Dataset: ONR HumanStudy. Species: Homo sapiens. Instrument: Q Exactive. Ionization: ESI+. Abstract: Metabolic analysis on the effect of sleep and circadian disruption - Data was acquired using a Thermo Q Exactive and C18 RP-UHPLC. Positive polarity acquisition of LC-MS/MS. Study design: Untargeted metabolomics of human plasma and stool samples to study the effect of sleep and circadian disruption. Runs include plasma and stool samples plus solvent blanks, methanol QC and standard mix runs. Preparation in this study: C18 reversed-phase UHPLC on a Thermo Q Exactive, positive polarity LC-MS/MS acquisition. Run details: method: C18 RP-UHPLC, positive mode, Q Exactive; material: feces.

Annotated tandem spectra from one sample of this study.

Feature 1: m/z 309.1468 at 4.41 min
105.0698 30 C8H9+
107.0490 81 C7H7O+
133.0648 70 C9H9O+
137.0598 95 C8H9O2+
147.0440 34 C9H7O2+
161.0596 51 C10H9O2+
162.0674 84
163.0750 26 C10H11O2+
185.0961 28 C13H13O+
229.0854 26 C14H13O3+ (C6H8 lost)
235.0750 63 C16H11O2+ (C4H10O lost)
267.1009 30 C17H15O3+ (C3H6 lost)
291.1939 25
309.1466 100 precursor
Annotation?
Composition C20H21O3+; not identified further. Confidence 0.98.

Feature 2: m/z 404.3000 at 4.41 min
67.0545 26 C5H7+
81.0699 15 C6H9+
93.0698 12 C7H9+
95.0864 18 C7H11+
99.0804 10 C6H11O+
107.0855 12 C8H11+
109.1011 48 C8H13+
119.0855 12 C9H11+
121.1027 12
125.0976 16
155.1087 15
173.1173 33 C9H17O3+
229.1431 100 C12H21O4+
230.1465 18
Annotation?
Likely formula C21H38O6 ([M+NH4]+, ion C21H42NO6+). Confidence 0.96.

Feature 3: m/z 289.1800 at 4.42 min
67.0546 21 C5H7+
69.0707 14 C5H9+
81.0698 21 C6H9+
93.0699 18 C7H9+
95.0855 18 C7H11+
97.1011 21 C7H13+
107.0865 17 C8H11+
109.0658 14 C7H9O+
109.1014 20 C8H13+
119.0856 23 C9H11+
135.0821 15
159.0802 41 C11H11O+
271.1689 28 C18H23O2+ (H2O lost)
289.1790 100 precursor
Annotation?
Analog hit: FA 18:3;O2 | [M+H-H2O]+ | delta -4.0313 | -H4. Ion formula C18H25O3+. The scaffold is a hypothesis.

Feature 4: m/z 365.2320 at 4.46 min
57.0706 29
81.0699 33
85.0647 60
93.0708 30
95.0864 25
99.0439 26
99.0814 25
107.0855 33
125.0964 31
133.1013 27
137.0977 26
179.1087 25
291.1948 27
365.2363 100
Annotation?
No confident match or formula.

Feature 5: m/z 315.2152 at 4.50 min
60.0448 55
67.0545 46 C5H7+
69.0701 37 C5H9+
81.0699 61 C6H9+
83.0855 37 C6H11+
93.0698 42 C7H9+
95.0854 100 C7H11+
109.1011 74 C8H13+
113.0962 40 C7H13O+
121.1012 65
139.1118 36 C9H15O+
173.1192 36
251.2001 40 C16H27O2+ (CH2O2 + H2O lost)
315.2165 48 precursor
Best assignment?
Composition C17H31O5+; not identified further. Confidence 1.00.

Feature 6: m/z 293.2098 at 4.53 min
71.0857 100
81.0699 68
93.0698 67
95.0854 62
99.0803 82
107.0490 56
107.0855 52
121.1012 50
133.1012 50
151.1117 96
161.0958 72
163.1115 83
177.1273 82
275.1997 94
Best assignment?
No confident match or formula.

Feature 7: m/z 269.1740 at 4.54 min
67.0545 62 C5H7+
69.0701 34 C5H9+
79.0542 34 C6H7+
81.0699 100 C6H9+
83.0856 31 C6H11+
93.0698 84 C7H9+
95.0854 46 C7H11+
107.0855 43 C8H11+
109.1012 29 C8H13+
121.1011 33
149.1325 57 C11H17+
159.1168 59 C12H15+
177.1273 29 C12H17O+ (C3H8O3 lost)
269.1737 80 precursor
What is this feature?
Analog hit: Dodecanedioic acid | O=C(O)CCCCCCCCCCC(=O)O | [M+H-H2O]+ | delta +56.0262 | +C3H4O. That gives C15H25O4+. Treat the relationship as a lead only.

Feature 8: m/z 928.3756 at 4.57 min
117.0333 3
137.0598 16 C8H9O2+
145.0284 30 C9H5O2+
146.0319 3
151.0752 4
163.0749 2
175.0752 2
177.0332 3
177.0546 100 C10H9O3+
178.0579 10
189.0937 2
201.0545 6 C12H9O3+
203.1065 4
355.1176 3
Best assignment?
Likely formula C50H54O16 ([M+NH4]+, ion C50H58NO16+). Confidence 0.97.

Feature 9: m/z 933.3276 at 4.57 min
79.0548 8 C6H7+
81.0342 20 C5H5O+
83.0496 18 C5H7O+
93.0706 8 C7H9+
137.0598 100 C8H9O2+
145.0282 35 C9H5O2+
153.0923 9 C9H13O2+
159.0414 87 C8H8NaO2+
177.0543 76 C10H9O3+
178.0593 9
199.0383 8
212.0825 9
216.0416 12
933.3408 10 precursor
What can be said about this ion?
Likely formula C50H54O16 ([M+Na]+, ion C50H54NaO16+). This ion alone may not settle the call. Confidence 0.90.

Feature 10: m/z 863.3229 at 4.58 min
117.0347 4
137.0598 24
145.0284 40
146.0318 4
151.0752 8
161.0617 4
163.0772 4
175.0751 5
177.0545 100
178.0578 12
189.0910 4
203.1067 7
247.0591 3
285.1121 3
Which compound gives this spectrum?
No annotation.

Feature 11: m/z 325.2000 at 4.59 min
81.0699 53 C6H9+
93.0697 61 C7H9+
95.0855 61 C7H11+
98.9841 46
107.0854 48 C8H11+
109.1023 66 C8H13+
125.0962 48
137.0960 55 C9H13O+
151.0754 100 C9H11O2+
173.1193 53
179.1066 91 C11H15O2+
193.1223 47
289.1789 51
325.1978 73 precursor
Which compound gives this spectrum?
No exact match. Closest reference: FA 18:3;O2 ([M+H-H2O]+ 293.2111), shifted by +31.9898 (+O2). That gives C18H29O5+. The link is tentative.

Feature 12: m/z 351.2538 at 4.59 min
67.0545 53 C5H7+
69.0701 46 C5H9+
71.0857 73
81.0698 84 C6H9+
93.0698 72 C7H9+
95.0864 89 C7H11+
99.0804 78
107.0854 75 C8H11+
109.1013 61 C8H13+
119.0853 62 C9H11+
123.0805 56
133.1010 72 C10H13+
147.1170 49 C11H15+
351.2560 100 precursor
What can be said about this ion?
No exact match. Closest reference: FA 18:3;O2 ([M+H-H2O]+ 293.2111), shifted by +58.0419 (+C3H6O). Ion formula C21H35O4+. The scaffold is a hypothesis.

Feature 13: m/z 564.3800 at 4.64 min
55.0546 19 C4H7+
83.0855 20 C6H11+
97.1011 68 C7H13+
107.0854 26 C8H11+
125.0961 100
143.1066 25 C8H15O2+
153.0908 17 C9H13O2+
189.1120 63 C9H17O4+
217.1429 21 C11H21O4+
227.1275 24 C12H19O4+
245.1374 27 C12H21O5+
359.2435 25 C19H35O6+
369.2265 24
387.2375 57 C20H35O7+
Which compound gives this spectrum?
Likely formula C28H50O10 ([M+NH4]+, ion C28H54NO10+). Confidence 0.95.

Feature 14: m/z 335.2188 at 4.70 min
71.0864 1 C5H11+
81.0707 1 C6H9+
85.0657 1 C5H9O+
95.0864 2 C7H11+
107.0857 2 C8H11+
121.1028 1
123.0819 1
125.0961 2
133.1029 1
147.1188 1
151.1139 1
195.1026 3 C11H15O3+
209.1198 1
335.2184 100 precursor
Annotation?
Likely formula C18H32O4 ([M+Na]+, ion C18H32NaO4+). This ion alone may not settle the call. Confidence 0.92.

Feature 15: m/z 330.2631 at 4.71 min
67.0545 90 C5H7+
69.0701 47 C5H9+
81.0699 100 C6H9+
83.0855 33 C6H11+
93.0698 46 C7H9+
95.0854 57 C7H11+
107.0854 32 C8H11+
109.1011 85 C8H13+
119.0855 33 C9H11+
123.1167 31 C9H15+
155.1065 53 C9H15O2+
173.1172 72 C9H17O3+
277.2153 52 C18H29O2+ (2 H2O + NH3 lost)
295.2249 34 C18H31O3+ (H2O + NH3 lost)
What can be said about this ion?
Likely formula C18H32O4 ([M+NH4]+, ion C18H36NO4+). Confidence 0.98.

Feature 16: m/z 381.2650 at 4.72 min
81.0700 9 C6H9+
93.0698 8 C7H9+
95.0852 11 C7H11+
97.0656 6 C6H9O+
99.0442 9
99.0804 7
105.0706 7 C8H9+
107.0866 10 C8H11+
109.1010 10 C8H13+
121.1012 9
123.0806 9
125.0961 8
147.1186 7
381.2627 100 precursor
What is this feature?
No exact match. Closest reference: FA 18:3;O2 ([M+H-H2O]+ 293.2111), shifted by +88.0524 (+C4H8O2). Ion formula C22H37O5+. The scaffold is a hypothesis.

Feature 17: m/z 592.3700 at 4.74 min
83.0855 18 C6H11+
97.1011 60 C7H13+
107.0854 21 C8H11+
125.0961 95
153.0908 15 C9H13O2+
171.1013 20 C9H15O3+
189.1121 89 C9H17O4+
227.1275 100 C12H19O4+
228.1308 16
245.1376 32 C12H21O5+
369.2268 38 C20H33O6+
387.2373 54 C20H35O7+
415.2321 28 C21H35O8+
539.3215 18 C29H47O9+ (2 H2O + NH3 lost)
Which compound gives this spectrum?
Likely formula C29H50O11 ([M+NH4]+, ion C29H54NO11+). Confidence 1.00.

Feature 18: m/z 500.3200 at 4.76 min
81.0699 41 C6H9+
95.0854 45 C7H11+
99.0439 38 C5H7O2+
107.0854 45 C8H11+
125.0961 65
149.0962 46 C10H13O+
151.1119 50 C10H15O+
153.0909 42 C9H13O2+
167.1066 56 C10H15O2+
183.1019 60 C10H15O3+
195.1015 100 C11H15O3+
277.1795 50 C17H25O3+
293.2099 42 C18H29O3+
295.1892 62 C17H27O4+
Best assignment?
Likely formula C26H42O8 ([M+NH4]+, ion C26H46NO8+). Confidence 0.92.

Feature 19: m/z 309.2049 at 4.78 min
67.0545 22 C5H7+
71.0857 27 C5H11+
81.0699 26 C6H9+
93.0698 24 C7H9+
95.0854 34 C7H11+
99.0804 24 C6H11O+
107.0855 26 C8H11+
109.1012 23 C8H13+
193.1225 24 C12H17O2+
263.2037 18
273.1836 18 C18H25O2+ (2 H2O lost)
291.1946 100 C18H27O3+ (H2O lost)
292.1980 25
309.2047 62 precursor
What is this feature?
Level 3: related to FA 18:3;O, with +O -H2 (+13.9793 Da). So [M+H]+ of C18H28O4. The link is tentative.

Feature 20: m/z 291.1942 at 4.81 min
57.0703 83 C4H9+
67.0545 18 C5H7+
81.0699 19 C6H9+
85.0648 100 C5H9O+
95.0490 32 C6H7O+
95.0853 19 C7H11+
109.1012 24 C8H13+
137.0961 31 C9H13O+
151.1117 30 C10H15O+
163.1114 26 C11H15O+
207.1377 42 C13H19O2+ (C5H8O lost)
245.1898 24 C17H25O+ (CH2O2 lost)
273.1843 31 C18H25O2+ (H2O lost)
291.1944 90 precursor
Annotation?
Composition C18H27O3+; not identified further. Confidence 0.99.
